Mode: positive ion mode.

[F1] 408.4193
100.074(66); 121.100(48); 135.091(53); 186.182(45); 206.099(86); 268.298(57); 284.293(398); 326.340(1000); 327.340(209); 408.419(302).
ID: Likely formula C27H53NO ([M+H]+, ion C27H54NO+). Class: Fatty Acyls. Confidence 0.92. RT 576 s.
Assigned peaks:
- m/z 408.419 C27H54NO+ (precursor)
- m/z 326.340 C21H44NO+ loss of C6H10
- m/z 284.293 C18H38NO+
- m/z 268.298 C18H38N+
- m/z 121.100 C9H13+

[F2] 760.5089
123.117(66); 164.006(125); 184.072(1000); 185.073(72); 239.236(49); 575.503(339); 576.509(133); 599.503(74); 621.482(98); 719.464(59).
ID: Lipid: PS 34:2 (C40H74NO10P, [M+H]+). RT 732 s.
Assigned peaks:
- m/z 621.482 C34H70O7P+
- m/z 599.503 C39H67O4+
- m/z 575.503 C37H67O4+
- m/z 239.236 C16H31O+
- m/z 123.117 C9H15+

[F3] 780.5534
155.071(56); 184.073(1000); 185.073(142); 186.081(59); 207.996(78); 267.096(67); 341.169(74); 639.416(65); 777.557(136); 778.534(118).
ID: phosphatidylcholine; PC 36:5; C44H78NO8P; [M+H]+. RT 591 s.
Assigned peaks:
- m/z 184.073 C5H15NO4P+
- m/z 155.071 C8H11O3+

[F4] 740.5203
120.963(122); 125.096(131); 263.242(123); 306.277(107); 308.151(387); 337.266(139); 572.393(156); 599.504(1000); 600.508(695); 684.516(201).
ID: Fragments are those of a phosphatidylethanolamine. Mass fits PE 36:4, C41H74NO8P, as [M+H]+. Sum composition; the individual chains are not resolved. RT 566 s.
Assigned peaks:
- m/z 600.508 C35H71NO4P+
- m/z 599.504 C39H67O4+
- m/z 308.151 C16H22NO5+
- m/z 306.277 C20H36NO+
- m/z 125.096 C8H13O+

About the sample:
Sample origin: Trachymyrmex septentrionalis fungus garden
MS platform: maXis
Preparation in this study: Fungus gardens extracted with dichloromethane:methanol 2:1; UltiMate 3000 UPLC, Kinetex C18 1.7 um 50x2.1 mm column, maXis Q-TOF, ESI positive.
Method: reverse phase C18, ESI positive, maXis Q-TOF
Latitude and longitude as deposited: 33.08 N, 81.77 W
Material: fungus garden
Extract: dichloromethane-methanol 2:1
Title: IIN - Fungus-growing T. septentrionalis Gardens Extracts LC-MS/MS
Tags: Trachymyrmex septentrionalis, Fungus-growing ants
